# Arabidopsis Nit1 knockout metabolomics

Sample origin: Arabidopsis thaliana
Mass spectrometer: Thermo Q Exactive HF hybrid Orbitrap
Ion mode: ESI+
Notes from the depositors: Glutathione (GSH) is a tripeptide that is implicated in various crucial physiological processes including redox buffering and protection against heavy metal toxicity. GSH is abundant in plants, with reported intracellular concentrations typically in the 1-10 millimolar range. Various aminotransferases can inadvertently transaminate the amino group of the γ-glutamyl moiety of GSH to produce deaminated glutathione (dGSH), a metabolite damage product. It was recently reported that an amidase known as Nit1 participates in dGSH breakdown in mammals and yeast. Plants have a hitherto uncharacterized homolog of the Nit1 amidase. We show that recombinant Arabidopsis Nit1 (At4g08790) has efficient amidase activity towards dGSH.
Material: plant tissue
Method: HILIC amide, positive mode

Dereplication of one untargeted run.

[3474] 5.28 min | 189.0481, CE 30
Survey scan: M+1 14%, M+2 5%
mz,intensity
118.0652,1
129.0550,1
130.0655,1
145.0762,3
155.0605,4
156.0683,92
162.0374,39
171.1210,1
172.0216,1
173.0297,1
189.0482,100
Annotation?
Composition C10H9N2S+; not identified further. May be an in-source fragment.
Fragment ions: 155.0605 = C10H7N2+ loss of H2S; 156.0683 = C10H8N2+•; 162.0374 = C9H8NS+ loss of HCN; 189.0482 = precursor

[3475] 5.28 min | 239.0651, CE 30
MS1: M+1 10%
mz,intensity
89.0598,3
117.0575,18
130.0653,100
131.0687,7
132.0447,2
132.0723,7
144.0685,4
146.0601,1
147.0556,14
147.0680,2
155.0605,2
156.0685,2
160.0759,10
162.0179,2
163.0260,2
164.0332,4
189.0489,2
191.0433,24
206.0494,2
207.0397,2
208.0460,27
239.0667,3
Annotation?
No confident match or formula.

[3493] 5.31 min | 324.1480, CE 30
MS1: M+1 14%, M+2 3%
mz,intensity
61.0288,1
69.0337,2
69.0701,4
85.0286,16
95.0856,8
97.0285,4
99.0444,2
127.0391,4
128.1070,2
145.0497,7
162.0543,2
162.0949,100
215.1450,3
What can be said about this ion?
C13H26NO6S+; most likely C13H25NO6S as [M+H]+. No structure assigned. Class: Organooxygen compounds.
Fragment ions: 69.0701 = C5H9+; 85.0286 = C4H5O2+; 95.0856 = C7H11+; 145.0497 = C6H9O4+ loss of C7H17NO2S; 162.0949 = C7H16NOS+ loss of C6H10O5
Chance of each structure for C13H25NO6S [M+H]+: CCCCCCC(=NO)SC1OC(CO)C(O)C(O)C1O (in silico) (9%); CC(C)CCCC(=NO)SC1OC(CO)C(O)C(O)C1O (in silico) (3%); something else (88%)

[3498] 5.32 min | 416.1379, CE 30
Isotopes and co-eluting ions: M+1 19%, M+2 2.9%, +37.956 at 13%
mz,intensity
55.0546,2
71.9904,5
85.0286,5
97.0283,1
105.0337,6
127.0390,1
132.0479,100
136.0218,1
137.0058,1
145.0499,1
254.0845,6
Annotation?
Composition C18H26NO8S+; not identified further.
Fragment ions: 71.9904 = C2H2NS+; 85.0286 = C4H5O2+; 105.0337 = C7H5O+; 132.0479 = C5H10NOS+; 254.0845 = C12H16NO3S+ loss of C6H10O5

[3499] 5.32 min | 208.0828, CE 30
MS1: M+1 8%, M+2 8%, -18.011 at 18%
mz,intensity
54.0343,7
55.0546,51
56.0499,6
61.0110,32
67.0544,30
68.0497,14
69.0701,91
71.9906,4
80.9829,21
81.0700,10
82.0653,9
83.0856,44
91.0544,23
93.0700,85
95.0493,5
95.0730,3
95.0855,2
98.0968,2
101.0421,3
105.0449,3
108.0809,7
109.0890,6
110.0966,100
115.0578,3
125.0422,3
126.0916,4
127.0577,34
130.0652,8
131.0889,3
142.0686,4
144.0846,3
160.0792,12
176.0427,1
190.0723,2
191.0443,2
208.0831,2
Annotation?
Best ion formula, uncertain: C8H18NOS2+.
Fragment ions: 54.0343 = C3H4N+ loss of C5H14OS2; 55.0546 = C4H7+ loss of C4H11NOS2; 56.0499 = C3H6N+ loss of C5H12OS2; 61.0110 = C2H5S+ loss of C6H13NOS; 67.0544 = C5H7+ loss of C3H11NOS2; 68.0497 = C4H6N+ loss of C4H12OS2; 69.0701 = C5H9+ loss of C3H9NOS2; 71.9906 = C2H2NS+ loss of C6H16OS; 80.9829 = CH5S2+ loss of C7H13NO; 81.0700 = C6H9+ loss of C2H9NOS2; 82.0653 = C5H8N+ loss of C3H10OS2; 83.0856 = C6H11+ loss of C2H7NOS2; 91.0544 = C7H7+ loss of CH11NOS2; 93.0700 = C7H9+ loss of CH9NOS2; 95.0493 = C6H7O+ loss of C2H11NS2; 108.0809 = C7H10N+ loss of CH8OS2; 110.0966 = C7H12N+ loss of CH6OS2; 127.0577 = C7H11S+ loss of CH7NOS; 160.0792 = C7H14NOS+ loss of CH4S; 208.0831 = precursor

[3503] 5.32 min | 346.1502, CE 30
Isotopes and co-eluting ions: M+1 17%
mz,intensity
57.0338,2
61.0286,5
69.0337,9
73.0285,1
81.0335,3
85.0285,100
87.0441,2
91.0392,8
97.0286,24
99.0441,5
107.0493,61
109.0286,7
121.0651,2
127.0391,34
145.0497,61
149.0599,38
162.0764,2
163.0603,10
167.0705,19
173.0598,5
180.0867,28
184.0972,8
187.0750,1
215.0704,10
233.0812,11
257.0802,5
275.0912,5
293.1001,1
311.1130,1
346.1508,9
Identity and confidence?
Composition C15H24NO8+; not identified further. Class: Organooxygen compounds.
Fragment ions: 61.0286 = C2H5O2+; 69.0337 = C4H5O+; 85.0285 = C4H5O2+; 91.0392 = C3H7O3+; 97.0286 = C5H5O2+; 99.0441 = C5H7O2+; 107.0493 = C7H7O+; 109.0286 = C6H5O2+; 127.0391 = C6H7O3+; 145.0497 = C6H9O4+; 149.0599 = C9H9O2+ loss of C6H15NO6; 163.0603 = C6H11O5+ loss of C9H13NO3; 167.0705 = C9H11O3+ loss of C6H13NO5; 173.0598 = C11H9O2+ loss of C4H15NO6; 180.0867 = C6H14NO5+ loss of C9H10O3; 184.0972 = C9H14NO3+ loss of C6H10O5; 215.0704 = C13H11O3+ loss of C2H13NO5; 233.0812 = C13H13O4+ loss of C2H11NO4; 257.0802 = C15H13O4+ loss of H11NO4; 275.0912 = C15H15O5+ loss of H9NO3; 346.1508 = precursor

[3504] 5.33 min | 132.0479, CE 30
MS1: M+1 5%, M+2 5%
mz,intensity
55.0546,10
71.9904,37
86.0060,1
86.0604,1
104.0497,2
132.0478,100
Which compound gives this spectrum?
Composition C5H10NOS+; not identified further. Class: Isothiocyanates.
Fragment ions: 55.0546 = C4H7+ loss of CH3NOS; 71.9904 = C2H2NS+ loss of C3H8O; 132.0478 = precursor

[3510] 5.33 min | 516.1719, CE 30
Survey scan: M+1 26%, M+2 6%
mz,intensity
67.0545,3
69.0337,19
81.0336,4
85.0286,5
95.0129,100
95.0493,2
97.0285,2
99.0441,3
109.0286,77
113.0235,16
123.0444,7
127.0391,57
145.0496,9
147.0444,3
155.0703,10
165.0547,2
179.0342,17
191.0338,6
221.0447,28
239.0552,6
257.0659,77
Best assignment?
C22H30NO13+; most likely C22H26O13 as [M+NH4]+. No structure assigned. Class: Organooxygen compounds.
Fragment ions: 69.0337 = C4H5O+; 81.0336 = C5H5O+; 85.0286 = C4H5O2+; 95.0129 = C5H3O2+; 109.0286 = C6H5O2+; 113.0235 = C5H5O3+; 123.0444 = C7H7O2+; 127.0391 = C6H7O3+; 145.0496 = C6H9O4+; 155.0703 = C8H11O3+; 179.0342 = C9H7O4+; 191.0338 = C10H7O4+; 221.0447 = C11H9O5+; 239.0552 = C11H11O6+; 257.0659 = C11H13O7+

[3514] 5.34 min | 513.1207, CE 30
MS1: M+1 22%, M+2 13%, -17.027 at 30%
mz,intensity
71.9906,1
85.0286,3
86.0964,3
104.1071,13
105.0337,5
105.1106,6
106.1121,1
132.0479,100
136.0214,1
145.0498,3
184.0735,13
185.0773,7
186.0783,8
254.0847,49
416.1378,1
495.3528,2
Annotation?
C18H29N2O11S2+; most likely C18H25NO11S2 as [M+NH4]+. No structure assigned.
Fragment ions: 104.1071 = C5H14NO+; 105.0337 = C7H5O+; 132.0479 = C5H10NOS+; 184.0735 = C9H12O4+•; 185.0773 = C4H13N2O6+; 254.0847 = C12H16NO3S+
Chance of each structure for C18H25NO11S2 [M+NH4]+: O=C(OCCCCC(=NOS(=O)(=O)O)SC1OC(CO)C(O)C(O)C1O)c1ccccc1 (9%); 2-Benzoyloxy-1-ethylethyl glucosinolate, CCC(COC(=O)c1ccccc1)C(=NOS(=O)(=O)O)SC1OC(CO)C(O)C(O)C1O (4%); something else (87%)

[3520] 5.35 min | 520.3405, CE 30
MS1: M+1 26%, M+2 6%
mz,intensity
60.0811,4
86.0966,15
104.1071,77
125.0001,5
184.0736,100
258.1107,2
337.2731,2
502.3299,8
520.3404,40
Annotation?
LPC 18:2, C26H50NO7P, [M+H]+; lysophosphatidylcholine by its class-specific fragments.
Fragment ions: 60.0811 = C3H10N+; 86.0966 = C5H12N+; 104.1071 = C5H14NO+; 125.0001 = C2H6O4P+; 184.0736 = C5H15NO4P+; 502.3299 = C26H49NO6P+ loss of H2O; 520.3404 = precursor

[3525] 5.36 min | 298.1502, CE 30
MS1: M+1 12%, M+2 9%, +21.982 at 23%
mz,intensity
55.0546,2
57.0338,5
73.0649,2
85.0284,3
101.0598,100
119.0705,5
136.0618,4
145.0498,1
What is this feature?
Composition C11H24NO8+; not identified further.
Fragment ions: 57.0338 = C3H5O+; 101.0598 = C5H9O2+ loss of C6H15NO6; 119.0705 = C5H11O3+ loss of C6H13NO5

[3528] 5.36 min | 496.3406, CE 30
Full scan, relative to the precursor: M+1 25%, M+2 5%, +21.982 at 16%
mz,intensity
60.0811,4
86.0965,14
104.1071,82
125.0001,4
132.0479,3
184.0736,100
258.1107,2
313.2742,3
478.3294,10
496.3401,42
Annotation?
lysophosphatidylcholine; LPC 16:0; C24H50NO7P; [M+H]+.
Fragment ions: 60.0811 = C3H10N+; 86.0965 = C5H12N+; 104.1071 = C5H14NO+; 125.0001 = C2H6O4P+; 184.0736 = C5H15NO4P+; 478.3294 = C24H49NO6P+ loss of H2O; 496.3401 = precursor
